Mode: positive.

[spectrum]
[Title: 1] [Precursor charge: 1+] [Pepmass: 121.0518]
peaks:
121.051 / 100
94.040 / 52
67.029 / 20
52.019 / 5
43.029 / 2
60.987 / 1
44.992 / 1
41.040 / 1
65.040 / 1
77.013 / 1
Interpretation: [M+H]+ of Purine (C5H4N4); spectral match. c1ncc2nc[nH]c2n1 Stereochemistry is not determined. (Organoheterocyclic compounds > Imidazopyrimidines). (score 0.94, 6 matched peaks).
Fragment ions: 52.019 = C3H2N+; 67.029 = C3H3N2+; 77.013 = C4HN2+; 94.040 = C4H4N3+; 121.051 = precursor

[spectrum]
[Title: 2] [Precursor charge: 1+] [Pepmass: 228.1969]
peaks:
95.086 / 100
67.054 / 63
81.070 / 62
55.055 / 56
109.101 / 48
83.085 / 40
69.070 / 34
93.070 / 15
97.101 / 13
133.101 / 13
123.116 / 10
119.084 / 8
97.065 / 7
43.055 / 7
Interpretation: Composition C13H26NO2+; not identified further.
Fragment ions: 43.055 = C3H7+; 55.055 = C4H7+; 67.054 = C5H7+; 69.070 = C5H9+; 81.070 = C6H9+; 83.085 = C6H11+; 93.070 = C7H9+; 95.086 = C7H11+; 97.065 = C6H9O+; 97.101 = C7H13+; 109.101 = C8H13+; 119.084 = C9H11+; 123.116 = C9H15+; 133.101 = C10H13+

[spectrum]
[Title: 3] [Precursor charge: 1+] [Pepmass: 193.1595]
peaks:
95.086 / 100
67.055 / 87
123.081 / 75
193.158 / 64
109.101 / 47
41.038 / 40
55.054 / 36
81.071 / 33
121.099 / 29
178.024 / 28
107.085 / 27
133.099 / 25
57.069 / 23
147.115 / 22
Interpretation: C13H21O+; most likely C13H20O as [M+H]+. No structure assigned.
Fragment ions: 41.038 = C3H5+; 55.054 = C4H7+; 57.069 = C4H9+; 67.055 = C5H7+; 81.071 = C6H9+; 95.086 = C7H11+; 107.085 = C8H11+; 109.101 = C8H13+; 123.081 = C8H11O+; 193.158 = precursor
Possible structures for C13H20O [M+H]+ (probability): 9% Damascone, CC=CC(=O)C1=C(C)CCCC1(C)C; 5% 5,8-Megastigmadien-4-one, CC=CCC1=C(C)C(=O)CCC1(C)C; 4% 2,2,4,7a-tetramethyl-1,3,6,7-tetrahydroinden-5-one, CC1=C2CC(C)(C)CC2(C)CCC1=O; 4% 1-(5,6,6-trimethylcyclohexen-1-yl)but-2-en-1-one, CC=CC(=O)C1=CCCC(C)C1(C)C; 78% none of these

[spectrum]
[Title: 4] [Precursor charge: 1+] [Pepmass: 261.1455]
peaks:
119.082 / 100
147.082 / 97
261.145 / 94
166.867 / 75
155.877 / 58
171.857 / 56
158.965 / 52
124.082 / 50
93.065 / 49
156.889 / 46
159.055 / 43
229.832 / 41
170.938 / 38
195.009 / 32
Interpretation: Not annotated.

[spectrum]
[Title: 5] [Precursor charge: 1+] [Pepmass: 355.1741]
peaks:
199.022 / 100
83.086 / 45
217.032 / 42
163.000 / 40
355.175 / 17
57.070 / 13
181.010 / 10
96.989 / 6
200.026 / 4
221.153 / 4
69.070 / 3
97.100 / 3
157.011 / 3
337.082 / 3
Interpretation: C16H28NaO7+; most likely C16H28O7 as [M+Na]+. No structure assigned. Class: Organooxygen compounds.
Fragment ions: 57.070 = C4H9+; 83.086 = C6H11+; 96.989 = C2H2NaO3+; 181.010 = C6H6NaO5+; 199.022 = C6H8NaO6+; 217.032 = C6H10NaO7+; 355.175 = precursor
Possible structures for C16H28O7 [M+Na]+ (probability): 42% CC1CCC(C(C)C)C(OC2OC(C(=O)O)C(O)C(O)C2O)C1; 58% none of these

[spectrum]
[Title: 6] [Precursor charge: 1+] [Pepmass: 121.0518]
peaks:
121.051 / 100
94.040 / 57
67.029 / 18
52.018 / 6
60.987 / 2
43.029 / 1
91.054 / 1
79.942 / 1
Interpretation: [M+H]+ of Purine (C5H4N4); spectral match. c1ncc2nc[nH]c2n1. Class: Organoheterocyclic compounds > Imidazopyrimidines. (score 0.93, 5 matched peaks).
Fragment ions: 52.018 = C3H2N+; 67.029 = C3H3N2+; 94.040 = C4H4N3+; 121.051 = precursor

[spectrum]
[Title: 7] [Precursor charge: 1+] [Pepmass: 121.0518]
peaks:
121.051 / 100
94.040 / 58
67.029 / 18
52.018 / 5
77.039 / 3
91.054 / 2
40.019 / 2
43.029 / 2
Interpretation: [M+H]+ of Purine (C5H4N4); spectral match. c1ncc2nc[nH]c2n1 No standard was run, so an isomer is possible. Belongs to Organoheterocyclic compounds > Imidazopyrimidines. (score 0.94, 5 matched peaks).
Fragment ions: 40.019 = C2H2N+; 52.018 = C3H2N+; 67.029 = C3H3N2+; 94.040 = C4H4N3+; 121.051 = precursor

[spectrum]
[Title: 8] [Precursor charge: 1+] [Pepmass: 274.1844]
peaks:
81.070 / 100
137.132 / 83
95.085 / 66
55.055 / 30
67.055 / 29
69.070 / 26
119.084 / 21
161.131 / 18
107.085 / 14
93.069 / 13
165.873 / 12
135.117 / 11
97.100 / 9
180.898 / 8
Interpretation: Composition C14H28NO2S+; not identified further.
Fragment ions: 55.055 = C4H7+; 67.055 = C5H7+; 69.070 = C5H9+; 81.070 = C6H9+; 93.069 = C7H9+; 95.085 = C7H11+; 97.100 = C7H13+; 107.085 = C8H11+; 119.084 = C9H11+; 135.117 = C10H15+; 137.132 = C10H17+; 161.131 = C12H17+

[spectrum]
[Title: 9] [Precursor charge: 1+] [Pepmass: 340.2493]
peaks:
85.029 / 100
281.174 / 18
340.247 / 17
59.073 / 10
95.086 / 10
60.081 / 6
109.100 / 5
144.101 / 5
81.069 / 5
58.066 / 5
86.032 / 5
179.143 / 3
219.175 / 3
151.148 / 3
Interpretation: acylcarnitine; CAR 12:2; C19H33NO4; [M+H]+.
Fragment ions: 58.066 = C3H8N+; 60.081 = C3H10N+; 81.069 = C6H9+; 85.029 = C4H5O2+; 95.086 = C7H11+; 109.100 = C8H13+; 144.101 = C7H14NO2+; 281.174 = C16H25O4+; 340.247 = precursor

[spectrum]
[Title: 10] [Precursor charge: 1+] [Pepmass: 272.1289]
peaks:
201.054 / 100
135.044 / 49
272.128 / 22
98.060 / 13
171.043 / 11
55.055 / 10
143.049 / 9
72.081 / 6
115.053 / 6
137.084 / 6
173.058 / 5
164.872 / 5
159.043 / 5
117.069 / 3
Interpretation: Level 3: C16H17NO3 | [M+H]+ | Piperyline or isomer | O=C(C=CC=Cc1ccc2c(c1)OCO2)N1CCCC1. Belongs to Benzodioxoles. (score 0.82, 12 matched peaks).
Fragment ions: 98.060 = C5H8NO+; 117.069 = C9H9+; 135.044 = C8H7O2+; 143.049 = C10H7O+; 159.043 = C10H7O2+; 171.043 = C11H7O2+; 173.058 = C11H9O2+; 201.054 = C12H9O3+; 272.128 = precursor

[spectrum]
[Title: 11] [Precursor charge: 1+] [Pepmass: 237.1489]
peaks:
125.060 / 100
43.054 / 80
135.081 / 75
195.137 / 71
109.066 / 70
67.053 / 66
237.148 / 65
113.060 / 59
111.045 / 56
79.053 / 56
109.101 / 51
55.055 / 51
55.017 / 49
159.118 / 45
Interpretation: C14H21O3+; most likely C14H20O3 as [M+H]+. No structure assigned.
Fragment ions: 43.054 = C3H7+; 55.017 = C3H3O+; 55.055 = C4H7+; 67.053 = C5H7+; 79.053 = C6H7+; 109.066 = C7H9O+; 109.101 = C8H13+; 111.045 = C6H7O2+; 113.060 = C6H9O2+; 125.060 = C7H9O2+; 135.081 = C9H11O+; 195.137 = C12H19O2+; 237.148 = precursor

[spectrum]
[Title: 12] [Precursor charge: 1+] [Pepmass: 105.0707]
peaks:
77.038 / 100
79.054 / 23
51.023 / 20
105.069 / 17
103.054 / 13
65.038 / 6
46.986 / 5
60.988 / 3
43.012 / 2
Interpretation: Composition C8H9+; not identified further.
Fragment ions: 51.023 = C4H3+; 65.038 = C5H5+; 77.038 = C6H5+; 79.054 = C6H7+; 105.069 = precursor

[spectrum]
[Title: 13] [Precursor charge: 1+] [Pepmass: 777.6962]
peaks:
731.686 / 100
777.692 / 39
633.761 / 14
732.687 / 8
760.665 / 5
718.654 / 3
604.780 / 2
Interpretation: Composition C47H94NaO6+; not identified further. Class: Carboxylic acids and derivatives.
Fragment ions: 731.686 = C46H92NaO4+; 777.692 = precursor

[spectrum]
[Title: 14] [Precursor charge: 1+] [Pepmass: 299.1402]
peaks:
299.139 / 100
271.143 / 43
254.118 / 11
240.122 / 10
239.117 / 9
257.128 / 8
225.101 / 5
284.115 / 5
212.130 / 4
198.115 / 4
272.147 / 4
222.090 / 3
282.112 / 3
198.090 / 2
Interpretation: C17H19N2O3+ fits the precursor and fragments; [M+H]+ of C17H18N2O3. Structure not assigned.
Fragment ions: 198.090 = C13H12NO+; 222.090 = C15H12NO+; 225.101 = C14H13N2O+; 239.117 = C15H15N2O+; 254.118 = C16H16NO2+; 257.128 = C15H17N2O2+; 271.143 = C16H19N2O2+; 282.112 = C17H16NO3+; 299.139 = precursor

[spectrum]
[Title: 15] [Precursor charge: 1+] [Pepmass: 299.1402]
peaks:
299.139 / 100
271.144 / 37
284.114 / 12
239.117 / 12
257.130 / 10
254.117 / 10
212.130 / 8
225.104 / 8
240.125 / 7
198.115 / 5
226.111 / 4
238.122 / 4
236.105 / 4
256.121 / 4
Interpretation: Best formula C17H18N2O3 as [M+H]+; not identified further.
Fragment ions: 236.105 = C16H14NO+; 238.122 = C16H16NO+; 239.117 = C15H15N2O+; 254.117 = C16H16NO2+; 257.130 = C15H17N2O2+; 271.144 = C16H19N2O2+; 299.139 = precursor

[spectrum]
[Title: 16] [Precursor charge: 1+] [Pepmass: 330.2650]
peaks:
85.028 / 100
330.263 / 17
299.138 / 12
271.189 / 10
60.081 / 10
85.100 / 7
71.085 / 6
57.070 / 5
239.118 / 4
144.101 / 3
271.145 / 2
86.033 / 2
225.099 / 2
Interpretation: Level 3: CAR 11:0 | C18H35NO4 | [M+H]+.
Fragment ions: 57.070 = C4H9+; 60.081 = C3H10N+; 71.085 = C5H11+; 85.028 = C4H5O2+; 85.100 = C6H13+; 271.189 = C15H27O4+; 330.263 = precursor

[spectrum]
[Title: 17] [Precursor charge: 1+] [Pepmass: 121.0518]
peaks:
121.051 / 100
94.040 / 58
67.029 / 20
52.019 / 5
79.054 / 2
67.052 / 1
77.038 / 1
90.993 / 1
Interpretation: [M+H]+ of Purine (C5H4N4); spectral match. c1ncc2nc[nH]c2n1. Compound class: Imidazopyrimidines. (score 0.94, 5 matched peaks).
Fragment ions: 52.019 = C3H2N+; 67.029 = C3H3N2+; 94.040 = C4H4N3+; 121.051 = precursor

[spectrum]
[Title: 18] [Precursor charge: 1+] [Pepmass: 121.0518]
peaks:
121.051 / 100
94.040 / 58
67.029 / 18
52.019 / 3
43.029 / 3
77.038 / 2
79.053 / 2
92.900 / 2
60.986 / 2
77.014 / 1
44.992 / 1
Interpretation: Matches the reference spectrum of Purine. Formula C5H4N4, ion [M+H]+, structure c1ncc2nc[nH]c2n1. Belongs to Organoheterocyclic compounds / Imidazopyrimidines. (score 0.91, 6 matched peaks).
Fragment ions: 52.019 = C3H2N+; 67.029 = C3H3N2+; 77.014 = C4HN2+; 94.040 = C4H4N3+; 121.051 = precursor

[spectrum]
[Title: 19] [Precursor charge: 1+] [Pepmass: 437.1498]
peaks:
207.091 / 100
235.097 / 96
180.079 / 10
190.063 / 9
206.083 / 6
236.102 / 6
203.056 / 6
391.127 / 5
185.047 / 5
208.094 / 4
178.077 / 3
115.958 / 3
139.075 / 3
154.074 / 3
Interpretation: [M+H]+ of Losartan carboxylic acid (C22H21ClN6O2); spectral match. c1(Cn2c(CCCC)nc(Cl)c2C(=O)O)ccc(-c2ccccc2-c2nn[nH]n2)cc1. (Benzenoids > Benzene and substituted derivatives). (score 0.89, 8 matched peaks).
Fragment ions: 185.047 = C8H10ClN2O+; 190.063 = C8H13ClNO2+

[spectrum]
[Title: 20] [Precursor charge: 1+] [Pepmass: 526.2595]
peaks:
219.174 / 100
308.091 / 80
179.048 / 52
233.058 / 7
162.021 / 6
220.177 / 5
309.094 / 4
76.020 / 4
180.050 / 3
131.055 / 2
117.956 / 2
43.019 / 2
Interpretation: C25H40N3O7S+; most likely C25H39N3O7S as [M+H]+. No structure assigned. Class: Carboxylic acids and derivatives.
Fragment ions: 162.021 = C5H8NO3S+; 219.174 = C15H23O+; 308.091 = C10H18N3O6S+
Possible structures for C25H39N3O7S [M+H]+ (probability): 30% CC(C)(C)c1cc(CSCC(NC(=O)CCC(N)C(=O)O)C(=O)NCC(=O)O)cc(C(C)(C)C)c1O; 70% none of these

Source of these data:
Organism: Homo sapiens
MS platform: 6545 Q-TOF LC/MS
Dose: 25 uL injection
Data set: Metabolomics Workbench ST001753 - GNPS Modifying Chromatography Conditions for Improved Unknown Feature Identification in Untargeted Metabolomics
